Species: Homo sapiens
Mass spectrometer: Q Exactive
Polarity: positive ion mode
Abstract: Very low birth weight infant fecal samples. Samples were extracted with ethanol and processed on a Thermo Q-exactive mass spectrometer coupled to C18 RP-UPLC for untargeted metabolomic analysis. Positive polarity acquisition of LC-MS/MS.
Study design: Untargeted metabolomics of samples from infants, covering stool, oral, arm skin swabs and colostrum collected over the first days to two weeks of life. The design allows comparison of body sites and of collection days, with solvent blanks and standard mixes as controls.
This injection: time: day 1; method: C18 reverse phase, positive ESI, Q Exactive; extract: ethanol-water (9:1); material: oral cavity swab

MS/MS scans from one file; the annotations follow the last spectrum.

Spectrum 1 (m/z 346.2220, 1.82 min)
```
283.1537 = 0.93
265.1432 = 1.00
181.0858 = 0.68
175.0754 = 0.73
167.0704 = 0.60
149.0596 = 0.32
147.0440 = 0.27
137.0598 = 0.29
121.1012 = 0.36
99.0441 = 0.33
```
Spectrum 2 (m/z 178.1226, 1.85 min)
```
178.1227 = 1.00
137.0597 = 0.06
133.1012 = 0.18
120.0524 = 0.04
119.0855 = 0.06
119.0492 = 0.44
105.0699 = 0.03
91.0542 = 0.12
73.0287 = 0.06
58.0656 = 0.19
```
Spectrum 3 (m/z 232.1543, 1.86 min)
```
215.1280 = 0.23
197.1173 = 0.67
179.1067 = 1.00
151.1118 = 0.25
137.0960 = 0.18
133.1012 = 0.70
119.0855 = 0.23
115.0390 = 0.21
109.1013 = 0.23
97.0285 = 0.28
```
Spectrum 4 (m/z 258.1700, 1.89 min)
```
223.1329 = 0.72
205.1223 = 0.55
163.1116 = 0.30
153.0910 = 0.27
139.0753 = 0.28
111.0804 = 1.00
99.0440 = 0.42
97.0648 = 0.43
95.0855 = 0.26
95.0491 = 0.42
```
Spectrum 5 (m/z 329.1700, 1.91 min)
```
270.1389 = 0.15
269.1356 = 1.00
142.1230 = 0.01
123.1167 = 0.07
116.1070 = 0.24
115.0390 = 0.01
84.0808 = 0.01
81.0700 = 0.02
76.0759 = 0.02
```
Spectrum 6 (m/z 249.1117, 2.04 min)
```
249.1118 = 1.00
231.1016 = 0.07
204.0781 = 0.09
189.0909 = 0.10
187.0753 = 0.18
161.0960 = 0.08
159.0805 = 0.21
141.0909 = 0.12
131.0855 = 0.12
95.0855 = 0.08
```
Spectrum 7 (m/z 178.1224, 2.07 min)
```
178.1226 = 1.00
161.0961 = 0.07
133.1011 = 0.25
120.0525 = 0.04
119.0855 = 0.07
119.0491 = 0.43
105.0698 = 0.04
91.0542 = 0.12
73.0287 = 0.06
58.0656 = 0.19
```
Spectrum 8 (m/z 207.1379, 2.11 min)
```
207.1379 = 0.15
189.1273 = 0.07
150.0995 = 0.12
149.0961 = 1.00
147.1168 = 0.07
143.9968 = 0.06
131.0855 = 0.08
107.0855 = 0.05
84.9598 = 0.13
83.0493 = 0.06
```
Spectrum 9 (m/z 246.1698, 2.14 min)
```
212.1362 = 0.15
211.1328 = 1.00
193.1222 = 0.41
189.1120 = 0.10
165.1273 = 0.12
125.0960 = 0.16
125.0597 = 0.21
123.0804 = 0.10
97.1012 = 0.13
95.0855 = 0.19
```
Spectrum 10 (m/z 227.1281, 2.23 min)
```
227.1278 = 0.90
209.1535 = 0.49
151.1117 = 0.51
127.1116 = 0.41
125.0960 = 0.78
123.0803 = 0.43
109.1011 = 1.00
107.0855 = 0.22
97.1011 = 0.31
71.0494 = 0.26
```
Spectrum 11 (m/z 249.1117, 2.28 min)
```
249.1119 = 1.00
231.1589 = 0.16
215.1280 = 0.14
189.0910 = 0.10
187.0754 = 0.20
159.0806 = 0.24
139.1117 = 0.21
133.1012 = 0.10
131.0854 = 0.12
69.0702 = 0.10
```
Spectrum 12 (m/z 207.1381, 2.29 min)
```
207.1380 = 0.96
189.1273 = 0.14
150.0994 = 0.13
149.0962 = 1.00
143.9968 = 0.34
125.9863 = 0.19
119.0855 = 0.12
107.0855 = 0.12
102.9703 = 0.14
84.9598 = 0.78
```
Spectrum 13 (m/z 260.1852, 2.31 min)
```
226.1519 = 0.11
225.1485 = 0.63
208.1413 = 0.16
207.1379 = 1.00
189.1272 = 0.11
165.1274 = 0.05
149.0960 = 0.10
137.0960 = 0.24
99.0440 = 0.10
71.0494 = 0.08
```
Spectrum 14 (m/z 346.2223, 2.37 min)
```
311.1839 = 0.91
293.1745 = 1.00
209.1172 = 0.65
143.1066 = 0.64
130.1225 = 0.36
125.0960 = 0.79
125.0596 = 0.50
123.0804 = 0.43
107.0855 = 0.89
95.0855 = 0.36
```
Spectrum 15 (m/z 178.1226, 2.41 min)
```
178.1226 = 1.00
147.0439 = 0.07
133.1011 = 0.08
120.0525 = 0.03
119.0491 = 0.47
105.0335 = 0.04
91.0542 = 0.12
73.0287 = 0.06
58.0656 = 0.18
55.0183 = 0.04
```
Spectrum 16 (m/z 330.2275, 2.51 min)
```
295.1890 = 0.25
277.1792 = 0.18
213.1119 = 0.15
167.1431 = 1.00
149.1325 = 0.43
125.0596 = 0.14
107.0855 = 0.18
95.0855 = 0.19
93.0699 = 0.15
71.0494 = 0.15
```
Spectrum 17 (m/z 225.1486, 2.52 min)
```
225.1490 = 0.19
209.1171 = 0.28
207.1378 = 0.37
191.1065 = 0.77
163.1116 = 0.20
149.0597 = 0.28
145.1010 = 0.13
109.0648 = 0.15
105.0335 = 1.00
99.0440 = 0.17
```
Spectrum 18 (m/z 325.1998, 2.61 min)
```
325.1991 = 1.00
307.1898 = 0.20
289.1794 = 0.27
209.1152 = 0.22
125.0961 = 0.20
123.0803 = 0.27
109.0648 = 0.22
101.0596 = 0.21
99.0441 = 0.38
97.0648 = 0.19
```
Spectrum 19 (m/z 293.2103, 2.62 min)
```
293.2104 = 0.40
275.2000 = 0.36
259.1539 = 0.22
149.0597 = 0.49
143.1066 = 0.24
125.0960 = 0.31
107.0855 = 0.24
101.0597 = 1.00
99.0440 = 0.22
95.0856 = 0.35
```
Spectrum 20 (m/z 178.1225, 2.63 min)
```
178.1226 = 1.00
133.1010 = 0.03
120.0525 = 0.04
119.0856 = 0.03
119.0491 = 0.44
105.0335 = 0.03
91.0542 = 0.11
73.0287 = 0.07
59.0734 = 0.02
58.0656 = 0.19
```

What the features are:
1 (346.2220): C17H32NO6+; most likely C17H28O6 as [M+NH4]+. No structure assigned.
Annotated peaks: 99.0441: C5H7O2+; 121.1012: C9H13+; 137.0598: C8H9O2+; 147.0440: C9H7O2+; 149.0596: C9H9O2+; 167.0704: C9H11O3+; 175.0754: C11H11O2+; 181.0858: C10H13O3+; 265.1432: C15H21O4+ loss of C2H11NO2; 283.1537: C15H23O5+ loss of C2H9NO
2 (178.1226): Ion formula C11H16NO+; adduct and structure open.
Chance of each structure for C11H16NO [M]+: (3-formylphenyl)methyl-trimethylazanium, C[N+](C)(C)Cc1cccc(C=O)c1, p=8%; (2-formylphenyl)methyl-trimethylazanium, C[N+](C)(C)Cc1ccccc1C=O, p=5%; something else, p=87%
Annotated peaks: 58.0656: C3H8N+; 91.0542: C7H7+ loss of C4H9NO; 105.0699: C8H9+ loss of C3H7NO; 119.0492: C8H7O+ loss of C3H9N; 119.0855: C9H11+ loss of C2H5NO; 133.1012: C10H13+ loss of CH3NO; 178.1227: C11H16NO+ precursor
3 (232.1543): C11H22NO4+; most likely C11H18O4 as [M+NH4]+. No structure assigned.
Annotated peaks: 97.0285: C5H5O2+; 109.1013: C8H13+; 115.0390: C5H7O3+; 119.0855: C9H11+; 133.1012: C10H13+ loss of CH9NO4; 137.0960: C9H13O+ loss of C2H9NO3; 151.1118: C10H15O+ loss of CH7NO3; 179.1067: C11H15O2+ loss of 2 H2O + NH3; 197.1173: C11H17O3+ loss of H2O + NH3; 215.1280: C11H19O4+ loss of NH3
4 (258.1700): Ion formula C13H24NO4+; adduct and structure open.
Annotated peaks: 95.0491: C6H7O+; 95.0855: C7H11+; 97.0648: C6H9O+; 99.0440: C5H7O2+; 111.0804: C7H11O+; 139.0753: C8H11O2+; 153.0910: C9H13O2+; 163.1116: C11H15O+ loss of C2H9NO3; 205.1223: C13H17O2+ loss of 2 H2O + NH3; 223.1329: C13H19O3+ loss of H2O + NH3
5 (329.1700): No annotation.
6 (249.1117): Ion formula C14H17O4+; adduct and structure open.
Annotated peaks: 95.0855: C7H11+; 131.0855: C10H11+; 141.0909: C8H13O2+; 159.0805: C11H11O+ loss of C3H6O3; 161.0960: C11H13O+ loss of C3H4O3; 187.0753: C12H11O2+ loss of C2H6O2; 189.0909: C12H13O2+ loss of C2H4O2; 204.0781: C12H12O3+•; 231.1016: C14H15O3+ loss of H2O; 249.1118: C14H17O4+ precursor
7 (178.1224): Ion formula C11H16NO+; adduct and structure open.
Chance of each structure for C11H16NO [M]+: (3-formylphenyl)methyl-trimethylazanium, C[N+](C)(C)Cc1cccc(C=O)c1, p=8%; (2-formylphenyl)methyl-trimethylazanium, C[N+](C)(C)Cc1ccccc1C=O, p=5%; something else, p=87%
Annotated peaks: 58.0656: C3H8N+; 91.0542: C7H7+ loss of C4H9NO; 105.0698: C8H9+ loss of C3H7NO; 119.0491: C8H7O+ loss of C3H9N; 119.0855: C9H11+ loss of C2H5NO; 133.1011: C10H13+ loss of CH3NO; 161.0961: C11H13O+ loss of NH3; 178.1226: C11H16NO+ precursor
8 (207.1379): Ion formula C13H19O2+; adduct and structure open.
Annotated peaks: 83.0493: C5H7O+; 107.0855: C8H11+; 131.0855: C10H11+ loss of C3H8O2; 147.1168: C11H15+ loss of C2H4O2; 149.0961: C10H13O+ loss of C3H6O; 189.1273: C13H17O+ loss of H2O; 207.1379: C13H19O2+ precursor
9 (246.1698): C12H24NO4+; most likely C12H20O4 as [M+NH4]+. No structure assigned.
Annotated peaks: 95.0855: C7H11+; 97.1012: C7H13+; 123.0804: C8H11O+; 125.0597: C7H9O2+; 125.0960: C8H13O+; 165.1273: C11H17O+ loss of CH7NO3; 189.1120: C9H17O4+ loss of C3H7N; 193.1222: C12H17O2+ loss of 2 H2O + NH3; 211.1328: C12H19O3+ loss of H2O + NH3
10 (227.1281): Ion formula C12H19O4+; adduct and structure open. Possibly formed in the source.
Annotated peaks: 71.0494: C4H7O+; 97.1011: C7H13+; 107.0855: C8H11+; 109.1011: C8H13+; 123.0803: C8H11O+; 125.0960: C8H13O+; 127.1116: C8H15O+; 151.1117: C10H15O+ loss of C2H4O3; 227.1278: C12H19O4+ precursor
11 (249.1117): Ion formula C14H17O4+; adduct and structure open.
Annotated peaks: 69.0702: C5H9+; 131.0854: C10H11+; 133.1012: C10H13+; 159.0806: C11H11O+ loss of C3H6O3; 187.0754: C12H11O2+ loss of C2H6O2; 189.0910: C12H13O2+ loss of C2H4O2; 249.1119: C14H17O4+ precursor
12 (207.1381): Ion formula C13H19O2+; adduct and structure open.
Annotated peaks: 107.0855: C8H11+; 119.0855: C9H11+ loss of C4H8O2; 149.0962: C10H13O+ loss of C3H6O; 189.1273: C13H17O+ loss of H2O; 207.1380: C13H19O2+ precursor
13 (260.1852): C13H26NO4+; most likely C13H22O4 as [M+NH4]+. No structure assigned.
Annotated peaks: 71.0494: C4H7O+; 99.0440: C5H7O2+; 137.0960: C9H13O+; 149.0960: C10H13O+; 165.1274: C11H17O+ loss of C2H9NO3; 189.1272: C13H17O+ loss of H9NO3; 207.1379: C13H19O2+ loss of 2 H2O + NH3; 225.1485: C13H21O3+ loss of H2O + NH3
14 (346.2223): Ion formula C17H32NO6+; adduct and structure open.
Annotated peaks: 95.0855: C7H11+; 107.0855: C8H11+; 123.0804: C8H11O+; 125.0596: C7H9O2+; 125.0960: C8H13O+; 143.1066: C8H15O2+; 293.1745: C17H25O4+ loss of 2 H2O + NH3; 311.1839: C17H27O5+ loss of H2O + NH3
15 (178.1226): Ion formula C11H16NO+; adduct and structure open.
Chance of each structure for C11H16NO [M]+: (2-formylphenyl)methyl-trimethylazanium, C[N+](C)(C)Cc1ccccc1C=O, p=16%; trimethyl(phenacyl)azanium, C[N+](C)(C)CC(=O)c1ccccc1, p=9%; (3-formylphenyl)methyl-trimethylazanium, C[N+](C)(C)Cc1cccc(C=O)c1, p=6%; something else, p=69%
Annotated peaks: 55.0183: C3H3O+; 58.0656: C3H8N+; 91.0542: C7H7+ loss of C4H9NO; 105.0335: C7H5O+ loss of C4H11N; 119.0491: C8H7O+ loss of C3H9N; 133.1011: C10H13+ loss of CH3NO; 178.1226: C11H16NO+ precursor
16 (330.2275): C17H32NO5+; most likely C17H28O5 as [M+NH4]+. No structure assigned.
Annotated peaks: 71.0494: C4H7O+; 93.0699: C7H9+; 95.0855: C7H11+; 107.0855: C8H11+; 125.0596: C7H9O2+; 149.1325: C11H17+; 167.1431: C11H19O+; 213.1119: C11H17O4+; 277.1792: C17H25O3+ loss of 2 H2O + NH3; 295.1890: C17H27O4+ loss of H2O + NH3
17 (225.1486): Ion formula C13H21O3+; adduct and structure open.
Annotated peaks: 99.0440: C5H7O2+; 105.0335: C7H5O+; 109.0648: C7H9O+; 145.1010: C11H13+ loss of C2H8O3; 163.1116: C11H15O+ loss of C2H6O2; 191.1065: C12H15O2+ loss of CH6O; 207.1378: C13H19O2+ loss of H2O; 209.1171: C12H17O3+ loss of CH4; 225.1490: C13H21O3+ precursor
18 (325.1998): Ion formula C18H29O5+; adduct and structure open.
Annotated peaks: 97.0648: C6H9O+; 99.0441: C5H7O2+; 101.0596: C5H9O2+; 109.0648: C7H9O+; 123.0803: C8H11O+; 125.0961: C8H13O+; 289.1794: C18H25O3+ loss of 2 H2O; 307.1898: C18H27O4+ loss of H2O; 325.1991: C18H29O5+ precursor
19 (293.2103): Ion formula C18H29O3+; adduct and structure open.
Annotated peaks: 95.0856: C7H11+; 99.0440: C5H7O2+; 101.0597: C5H9O2+; 107.0855: C8H11+; 125.0960: C8H13O+; 143.1066: C8H15O2+; 149.0597: C9H9O2+; 275.2000: C18H27O2+ loss of H2O; 293.2104: C18H29O3+ precursor
20 (178.1225): Ion formula C11H16NO+; adduct and structure open.
Chance of each structure for C11H16NO [M]+: (2-formylphenyl)methyl-trimethylazanium, C[N+](C)(C)Cc1ccccc1C=O, p=16%; trimethyl(phenacyl)azanium, C[N+](C)(C)CC(=O)c1ccccc1, p=9%; (3-formylphenyl)methyl-trimethylazanium, C[N+](C)(C)Cc1cccc(C=O)c1, p=6%; something else, p=69%
Annotated peaks: 58.0656: C3H8N+; 91.0542: C7H7+ loss of C4H9NO; 105.0335: C7H5O+ loss of C4H11N; 119.0491: C8H7O+ loss of C3H9N; 119.0856: C9H11+ loss of C2H5NO; 133.1010: C10H13+ loss of CH3NO; 178.1226: C11H16NO+ precursor
